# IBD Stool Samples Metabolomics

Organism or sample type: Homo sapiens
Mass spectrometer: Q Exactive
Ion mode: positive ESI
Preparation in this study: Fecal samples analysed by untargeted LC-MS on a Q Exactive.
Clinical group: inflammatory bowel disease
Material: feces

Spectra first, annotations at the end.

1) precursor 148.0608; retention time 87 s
Big peaks (over 20%):
84.045 [C4H6NO+]; 84.081; 102.055 [C4H8NO2+]; 130.050 [C5H8NO3+]
Mid-size peaks (5 to 20%):
56.050 [C3H6N+]; 88.953; 89.940; 97.008; 100.076; 104.053; 105.963; 107.951; 121.029; 121.076; 125.961; 130.008; 130.087; 130.967; 148.061 [C5H10NO4+ precursor]
Small peaks (up to 5%):
88.039 [C3H6NO2+]; 105.034; 121.065
2) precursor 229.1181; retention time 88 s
Big peaks (over 20%):
70.065 [C4H8N+]; 72.081 [C4H10N+]; 86.097 [C5H12N+]; 116.071 [C5H10NO2+]; 141.103 [C7H13N2O+]; 169.097 [C8H13N2O2+]; 183.066 [C9H11O4+]; 211.108 [C10H15N2O3+]
Mid-size peaks (5 to 20%):
85.040 [C3H5N2O+]; 95.086 [C7H11+]; 100.076 [C5H10NO+]; 113.108 [C6H13N2+]; 121.065 [C8H9O+]; 129.103 [C6H13N2O+]; 137.060 [C8H9O2+]; 165.055 [C9H9O3+]; 166.087 [C9H12NO2+]; 167.070 [C9H11O3+]; 184.097 [C9H14NO3+]; 211.061; 212.093 [C10H14NO4+]; 212.112
3) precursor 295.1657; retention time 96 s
Big peaks (over 20%):
120.081 [C8H10N+]; 136.076 [C8H10NO+]
Mid-size peaks (5 to 20%):
86.097 [C5H12N+]; 137.080; 166.087 [C9H12NO2+]; 191.119; 295.166 [C15H23N2O4+ precursor]
Small peaks (up to 5%):
84.045 [C4H6NO+]; 84.081 [C5H10N+]; 91.054 [C7H7+]; 119.049 [C8H7O+]; 121.065 [C8H9O+]; 121.084; 130.050; 132.102 [C6H14NO2+]; 237.160; 249.160 [C14H21N2O2+]; 251.103
4) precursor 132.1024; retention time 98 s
Big peaks (over 20%):
86.097 [C5H12N+]
Mid-size peaks (5 to 20%):
72.937; 87.100; 90.948; 113.964
Small peaks (up to 5%):
69.070 [C5H9+]; 70.066; 114.092; 122.020; 125.003; 132.102 [C6H14NO2+ precursor]
5) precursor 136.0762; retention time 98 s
Big peaks (over 20%):
91.054 [C7H7+]; 95.060; 136.076 [C8H10NO+ precursor]
Mid-size peaks (5 to 20%):
55.935; 81.070 [C6H9+]; 92.058; 96.044 [C5H6NO+]; 109.076; 110.060 [C6H8NO+]; 119.049 [C8H7O+]; 120.045 [C7H6NO+]; 128.951
Small peaks (up to 5%):
67.055 [C5H7+]; 79.054 [C6H7+]; 82.065 [C5H8N+]; 93.070; 94.065; 95.086; 108.081; 109.065 [C7H9O+]; 114.971; 126.956
6) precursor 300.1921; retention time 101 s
Big peaks (over 20%):
70.065 [C4H8N+]; 86.097 [C5H12N+]; 116.071 [C5H10NO2+]; 157.134 [C8H17N2O+]; 197.129 [C10H17N2O2+]
Mid-size peaks (5 to 20%):
72.081 [C4H10N+]; 84.045 [C4H6NO+]; 84.081 [C5H10N+]; 114.066 [C4H8N3O+]; 117.074; 129.066 [C5H9N2O2+]; 152.046 [C6H6N3O2+]; 185.129 [C9H17N2O2+]
Small peaks (up to 5%):
69.070; 129.103; 142.062; 169.097; 169.134; 198.132; 199.181; 225.124; 283.140
7) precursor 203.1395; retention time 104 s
Big peaks (over 20%):
75.056 [C2H7N2O+]; 86.097 [C5H12N+]; 143.118 [C7H15N2O+]; 146.118 [C7H16NO2+]
Mid-size peaks (5 to 20%):
87.100; 112.112; 123.081; 126.055; 144.122; 146.060; 163.941; 188.071
Small peaks (up to 5%):
60.045 [C2H6NO+]; 69.070 [C5H9+]; 72.081 [C4H10N+]; 84.081 [C5H10N+]; 84.960; 129.139; 138.055; 147.121; 159.117; 169.086
8) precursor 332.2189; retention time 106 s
Big peaks (over 20%):
86.097 [C5H12N+]; 187.145 [C9H19N2O2+]
Mid-size peaks (5 to 20%):
70.066 [C4H8N+]; 72.081 [C4H10N+]; 74.060 [C3H8NO+]; 84.081 [C5H10N+]; 101.071 [C4H9N2O+]; 120.081 [C8H10N+]; 129.103 [C6H13N2O+]; 143.118 [C7H15N2O+]; 188.148; 215.139 [C10H19N2O3+]
Small peaks (up to 5%):
84.045; 91.890; 116.071; 127.897; 130.087; 142.123; 160.983; 205.847; 210.920; 304.017
9) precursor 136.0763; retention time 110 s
Big peaks (over 20%):
91.054 [C7H7+]; 95.060; 136.076 [C8H10NO+ precursor]
Mid-size peaks (5 to 20%):
81.070 [C6H9+]; 92.058; 96.045 [C5H6NO+]; 110.060 [C6H8NO+]; 120.045 [C7H6NO+]; 128.951
Small peaks (up to 5%):
55.018; 55.935; 67.055; 79.055; 82.065; 93.070; 94.065; 95.086; 108.045; 109.065; 109.076; 119.050
10) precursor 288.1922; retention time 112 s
Big peaks (over 20%):
86.097 [C5H12N+]; 143.118 [C7H15N2O+]
Mid-size peaks (5 to 20%):
72.081 [C4H10N+]; 75.056 [C2H7N2O+]; 118.086 [C5H12NO2+]; 130.087 [C6H12NO2+]; 144.122; 171.113 [C8H15N2O2+]
Small peaks (up to 5%):
84.081; 142.159
11) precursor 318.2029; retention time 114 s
Big peaks (over 20%):
86.097 [C5H12N+]; 173.129 [C8H17N2O2+]
Mid-size peaks (5 to 20%):
70.066 [C4H8N+]; 72.081 [C4H10N+]; 84.081 [C5H10N+]; 87.055 [C3H7N2O+]; 111.044 [C6H7O2+]; 128.107 [C7H14NO+]; 159.113 [C7H15N2O2+]; 174.132; 201.124 [C9H17N2O3+]
Small peaks (up to 5%):
60.045 [C2H6NO+]; 105.066; 116.071; 117.074; 118.087; 120.081; 129.103; 132.102; 136.076 [C8H10NO+]; 187.145; 301.118
12) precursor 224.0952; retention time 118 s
Big peaks (over 20%):
71.086 [C5H11+]; 126.022 [C2H8NO3S+]
Mid-size peaks (5 to 20%):
99.081 [C6H11O+]; 180.066
Small peaks (up to 5%):
84.081; 108.012; 128.018; 152.070; 155.975; 177.957; 200.973
13) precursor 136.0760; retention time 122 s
Big peaks (over 20%):
91.054 [C7H7+]; 95.061; 136.076 [C8H10NO+ precursor]
Mid-size peaks (5 to 20%):
55.935; 81.070 [C6H9+]; 92.058; 96.045 [C5H6NO+]; 110.060 [C6H8NO+]; 119.050 [C8H7O+]; 120.045 [C7H6NO+]; 128.951
Small peaks (up to 5%):
67.055 [C5H7+]; 79.054; 79.927; 82.065; 88.969; 93.070 [C7H9+]; 94.065; 95.086; 109.065 [C7H9O+]; 109.076; 118.065
14) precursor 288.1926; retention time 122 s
Big peaks (over 20%):
72.081 [C4H10N+]; 86.097 [C5H12N+]; 129.103 [C6H13N2O+]
Mid-size peaks (5 to 20%):
70.065 [C4H8N+]; 84.081 [C5H10N+]; 116.071 [C5H10NO2+]; 120.081 [C8H10N+]; 128.107 [C7H14NO+]; 130.106; 130.123 [C7H16NO+]; 132.102 [C6H14NO2+]; 143.118 [C7H15N2O+]; 157.097 [C7H13N2O2+]; 173.129 [C8H17N2O2+]
Small peaks (up to 5%):
69.070; 87.100; 117.075; 118.086; 130.087 [C6H12NO2+]; 170.060; 171.113; 187.109
15) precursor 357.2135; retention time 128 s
Big peaks (over 20%):
70.066 [C4H8N+]; 72.081 [C4H10N+]; 84.081 [C5H10N+]; 86.097 [C5H12N+]; 116.071 [C5H10NO2+]; 129.103 [C6H13N2O+]; 130.087 [C6H12NO2+]; 197.129 [C10H17N2O2+]; 215.139 [C10H19N2O3+]
Mid-size peaks (5 to 20%):
84.045 [C4H6NO+]; 110.072 [C5H8N3+]; 118.086 [C5H12NO2+]; 120.081 [C8H10N+]; 129.066 [C5H9N2O2+]; 136.076 [C8H10NO+]; 143.118 [C7H15N2O+]; 157.134 [C8H17N2O+]; 196.145 [C10H18N3O+]; 214.155 [C10H20N3O2+]; 224.140 [C11H18N3O2+]; 242.151 [C11H20N3O3+]; 243.134 [C11H19N2O4+]
16) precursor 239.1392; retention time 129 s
Big peaks (over 20%):
175.123 [C11H15N2+]; 221.129 [C12H17N2O2+]; 239.139 [C12H19N2O3+ precursor]
Mid-size peaks (5 to 20%):
107.061 [C6H7N2+]; 222.132
Small peaks (up to 5%):
69.070; 136.076; 176.127
17) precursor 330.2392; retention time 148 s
Big peaks (over 20%):
72.081 [C4H10N+]; 86.097 [C5H12N+]; 173.129 [C8H17N2O2+]
Mid-size peaks (5 to 20%):
60.045 [C2H6NO+]; 70.066 [C4H8N+]; 84.081 [C5H10N+]; 87.055 [C3H7N2O+]; 98.097 [C6H12N+]; 128.107 [C7H14NO+]; 171.149 [C9H19N2O+]; 185.165 [C10H21N2O+]; 199.145 [C10H19N2O2+]; 201.124 [C9H17N2O3+]
Small peaks (up to 5%):
56.050; 105.066; 120.081; 129.103; 130.087 [C6H12NO2+]; 132.102 [C6H14NO2+]; 136.076; 213.160
18) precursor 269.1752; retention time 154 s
Big peaks (over 20%):
179.107 [C11H15O2+]; 197.118 [C11H17O3+]; 269.175 [C15H25O4+ precursor]
Mid-size peaks (5 to 20%):
81.070 [C6H9+]; 93.070 [C7H9+]; 95.086 [C7H11+]; 107.086 [C8H11+]; 109.101 [C8H13+]; 119.086 [C9H11+]; 133.102 [C10H13+]; 135.081 [C9H11O+]; 173.133 [C13H17+]; 193.123 [C12H17O2+]; 196.080; 205.159 [C14H21O+]; 233.154 [C15H21O2+]; 251.164 [C15H23O3+]
Small peaks (up to 5%):
105.070 [C8H9+]; 147.117 [C11H15+]; 175.112 [C12H15O+]; 177.055; 191.143 [C13H19O+]
19) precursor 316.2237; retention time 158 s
Big peaks (over 20%):
86.097 [C5H12N+]; 157.134 [C8H17N2O+]; 185.129 [C9H17N2O2+]
Mid-size peaks (5 to 20%):
70.066 [C4H8N+]; 84.081 [C5H10N+]; 87.100; 132.102 [C6H14NO2+]; 158.137; 188.071
Small peaks (up to 5%):
72.081 [C4H10N+]; 120.081; 123.044; 130.087; 137.060; 156.138; 158.118; 158.154 [C9H20NO+]; 186.132; 203.139; 205.098; 245.186; 300.123
20) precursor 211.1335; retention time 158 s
Big peaks (over 20%):
133.102 [C10H13+]; 147.117 [C11H15+]; 151.112 [C10H15O+ (piece *C1CCC(=O)C1CC=CCC)]; 193.123 [C12H17O2+]
Mid-size peaks (5 to 20%):
69.070 [C5H9+ (piece *CC=CCC)]; 81.070 [C6H9+]; 91.054 [C7H7+]; 93.070 [C7H9+]; 97.065 [C6H9O+]; 105.070 [C8H9+]; 107.086 [C8H11+]; 109.065 [C7H9O+]; 119.086 [C9H11+]; 131.086 [C10H11+]; 134.105; 135.117; 137.060 [C8H9O2+]; 152.115; 155.071 [C8H11O3+ (piece *CC1C(=O)CCC1CC(=O)O)]; 165.128 [C11H17O+]; 175.112 [C12H15O+]; 211.133 [C12H19O3+ precursor]
21) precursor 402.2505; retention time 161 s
Big peaks (over 20%):
86.097 [C5H12N+]; 122.072 [C6H8N3+]; 402.250 [C21H32N5O3+ precursor]
Mid-size peaks (5 to 20%):
70.065 [C4H8N+]; 72.081 [C4H10N+]; 84.081 [C5H10N+]; 120.081 [C8H10N+]; 132.102 [C6H14NO2+]; 143.118 [C7H15N2O+]; 148.087 [C8H10N3+]; 150.103 [C8H12N3+]; 233.150; 238.144 [C13H20NO3+]
Small peaks (up to 5%):
74.060 [C3H8NO+]; 98.097 [C6H12N+]; 116.071; 123.075; 129.102 [C6H13N2O+]; 133.065; 139.076 [C8H11O2+]; 185.165; 238.039
22) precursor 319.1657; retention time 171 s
Big peaks (over 20%):
121.065 [C8H9O+]; 257.165 [C16H21N2O+]; 283.144 [C17H19N2O2+]; 301.155 [C17H21N2O3+]; 319.166 [C17H23N2O4+ precursor]
Mid-size peaks (5 to 20%):
120.081 [C8H10N+]; 124.076 [C7H10NO+]; 138.092 [C8H12NO+]; 162.092 [C10H12NO+]; 164.071 [C9H10NO2+]; 246.137 [C14H18N2O2+•]; 247.144 [C14H19N2O2+]; 256.134 [C16H18NO2+]; 258.169; 302.158
Small peaks (up to 5%):
136.076 [C8H10NO+]; 190.087 [C11H12NO2+]; 228.126; 273.160 [C16H21N2O2+]; 284.165; 302.139 [C17H20NO4+]; 302.176
23) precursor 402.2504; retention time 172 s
Big peaks (over 20%):
122.072 [C6H8N3+]; 402.250 [C21H32N5O3+ precursor]
Mid-size peaks (5 to 20%):
72.081 [C4H10N+]; 86.097; 150.103 [C8H12N3+]
Small peaks (up to 5%):
70.065; 123.075; 133.065; 139.076 [C8H11O2+]; 143.118; 148.087 [C8H10N3+]; 199.181; 238.144 [C13H20NO3+]; 258.160; 281.186 [C15H25N2O3+]
24) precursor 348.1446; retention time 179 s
Big peaks (over 20%):
277.086 [C18H13O3+]; 295.097 [C18H15O4+]
Mid-size peaks (5 to 20%):
121.029 [C7H5O2+]; 123.044 [C7H7O2+]; 154.087 [C8H12NO2+]; 166.050 [C8H8NO3+]; 253.086 [C16H13O3+]; 278.090; 296.100; 313.107 [C18H17O5+]
Small peaks (up to 5%):
84.081; 86.097; 95.060; 120.081; 133.065; 147.044; 149.060 [C9H9O2+]; 211.076; 249.091; 254.089; 267.101 [C17H15O3+]; 304.202
25) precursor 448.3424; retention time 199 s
Big peaks (over 20%):
180.102 [C10H14NO2+]; 430.332 [C27H44NO3+]; 431.335
Mid-size peaks (5 to 20%):
128.071 [C6H10NO2+]; 212.074; 303.170
Small peaks (up to 5%):
86.097; 95.086; 110.071; 124.076; 161.133; 166.087; 273.222; 432.339; 448.343 [C27H46NO4+ precursor]

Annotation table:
1 (148.0608): Best structure, with high confidence: glutamic acid, NC(CCC(=O)O)C(=O)O (C5H9NO4, [M+H]+).
Chance of each structure for C5H9NO4 [M+H]+: glutamic acid, NC(CCC(=O)O)C(=O)O (93%); something else (7%)
2 (229.1181): C10H17N2O4+; most likely C10H16N2O4 as [M+H]+. No structure assigned. Likely class: Carboxylic acids and derivatives.
3 (295.1657): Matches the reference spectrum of H-Tyr-Leu-OH. Formula C15H22N2O4, ion [M+H]+, structure CC(C)CC(NC(=O)C(N)Cc1ccc(O)cc1)C(=O)O. Stereochemistry is not determined.
4 (132.1024): C6H14NO2+; most likely C6H13NO2 as [M+H]+. No structure assigned.
Chance of each structure for C6H13NO2 [M+H]+: Leucine, CC(C)CC(N)C(=O)O (29%); Isoleucine, CCC(C)C(N)C(=O)O (12%); Norleucine, CCCCC(N)C(=O)O (5%); something else (54%)
5 (136.0762): The ion is C8H10NO+.
6 (300.1921): C14H26N3O4+; most likely C14H25N3O4 as [M+H]+. No structure assigned.
Chance of each structure for C14H25N3O4 [M+H]+: Ala-Ile-Pro, CCC(C)C(NC(=O)C(C)N)C(=O)N1CCCC1C(=O)O (11%); Ala-Leu-Pro, CC(C)CC(NC(=O)C(C)N)C(=O)N1CCCC1C(=O)O (9%); something else (80%)
7 (203.1395): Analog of Gly-Ile (CCC(C)C(NC(=O)CN)C(=O)O); mass difference +14.0157, +CH2. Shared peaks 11, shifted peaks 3. Formula C9H18N2O3, [M+H]+. Treat the relationship as a lead only.
8 (332.2189): C15H30N3O5+; most likely C15H29N3O5 as [M+H]+. No structure assigned.
Chance of each structure for C15H29N3O5 [M+H]+: Thr-Leu-Val, CC(C)CC(NC(=O)C(N)C(C)O)C(=O)NC(C(=O)O)C(C)C (16%); Thr-Ile-Val, CCC(C)C(NC(=O)C(N)C(C)O)C(=O)NC(C(=O)O)C(C)C (11%); something else (73%)
9 (136.0763): The ion is C8H10NO+.
10 (288.1922): C13H26N3O4+; most likely C13H25N3O4 as [M+H]+. No structure assigned.
Chance of each structure for C13H25N3O4 [M+H]+: Gly-Ile-Val, CCC(C)C(NC(=O)CN)C(=O)NC(C(=O)O)C(C)C (21%); Gly-Leu-Val, CC(C)CC(NC(=O)CN)C(=O)NC(C(=O)O)C(C)C (10%); something else (69%)
11 (318.2029): C14H28N3O5+; most likely C14H27N3O5 as [M+H]+. No structure assigned. Likely class: Carboxylic acids and derivatives.
Chance of each structure for C14H27N3O5 [M+H]+: Ser-Ile-Val, CCC(C)C(NC(=O)C(N)CO)C(=O)NC(C(=O)O)C(C)C (35%); Ser-Leu-Val, CC(C)CC(NC(=O)C(N)CO)C(=O)NC(C(=O)O)C(C)C (11%); something else (54%)
12 (224.0952): C8H18NO4S+; most likely C8H17NO4S as [M+H]+. No structure assigned. Likely class: Fatty Acyls.
13 (136.0760): The ion is C8H10NO+.
14 (288.1926): C13H26N3O4+; most likely C13H25N3O4 as [M+H]+. No structure assigned.
Chance of each structure for C13H25N3O4 [M+H]+: Gly-Ile-Val, CCC(C)C(NC(=O)CN)C(=O)NC(C(=O)O)C(C)C (7%); Gly-Val-Ile, CCC(C)C(NC(=O)C(NC(=O)CN)C(C)C)C(=O)O (6%); something else (87%)
15 (357.2135): C16H29N4O5+; most likely C16H28N4O5 as [M+H]+. No structure assigned. Likely class: Carboxylic acids and derivatives.
Chance of each structure for C16H28N4O5 [M+H]+: Gln-Ile-Pro, CCC(C)C(NC(=O)C(N)CCC(N)=O)C(=O)N1CCCC1C(=O)O (7%); Gln-Leu-Pro, CC(C)CC(NC(=O)C(N)CCC(N)=O)C(=O)N1CCCC1C(=O)O (7%); something else (86%)
16 (239.1392): C12H19N2O3+; most likely C12H18N2O3 as [M+H]+. No structure assigned.
17 (330.2392): C16H32N3O4+; most likely C16H31N3O4 as [M+H]+. No structure assigned.
18 (269.1752): Level 4: C15H25O4+.
19 (316.2237): C15H30N3O4+; most likely C15H29N3O4 as [M+H]+. No structure assigned.
Chance of each structure for C15H29N3O4 [M+H]+: Ala-Ile-Ile, CCC(C)C(NC(=O)C(NC(=O)C(C)N)C(C)CC)C(=O)O (8%); Ala-Ile-Leu, CCC(C)C(NC(=O)C(C)N)C(=O)NC(CC(C)C)C(=O)O (6%); Ala-Leu-Ile, CCC(C)C(NC(=O)C(CC(C)C)NC(=O)C(C)N)C(=O)O (5%); Ala-Leu-Leu, CC(C)CC(NC(=O)C(CC(C)C)NC(=O)C(C)N)C(=O)O (3%); something else (78%)
20 (211.1335): Jasmonic acid, C12H18O3, [M+H]+, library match (level 2). SMILES CCC=CCC1C(=O)CCC1CC(=O)O
21 (402.2505): C21H32N5O3+; most likely C21H31N5O3 as [M+H]+. No structure assigned.
Chance of each structure for C21H31N5O3 [M+H]+: 6-hydroxy buspirone, O=C1CC2(CCCC2)C(O)C(=O)N1CCCCN1CCN(c2ncccn2)CC1 (45%); O=C1CC2(CCC(O)C2)CC(=O)N1CCCCN1CCN(c2ncccn2)CC1 (10%); O=C(O)C1C2CCC(C2)C1C(=O)NCCCCN1CCN(c2ncccn2)CC1 (3%); something else (42%)
22 (319.1657): C17H23N2O4+; most likely C17H22N2O4 as [M+H]+. No structure assigned.
23 (402.2504): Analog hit: Gepirone | CC1(C)CC(=O)N(CCCCN2CCN(c3ncccn3)CC2)C(=O)C1 | [M+H]+ | delta +42.0106 | +C2H2O. 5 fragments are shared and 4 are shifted. Formula C21H31N5O3, [M+H]+. The link is tentative.
24 (348.1446): The ion is C18H22NO6+.
25 (448.3424): The ion is C27H46NO4+.
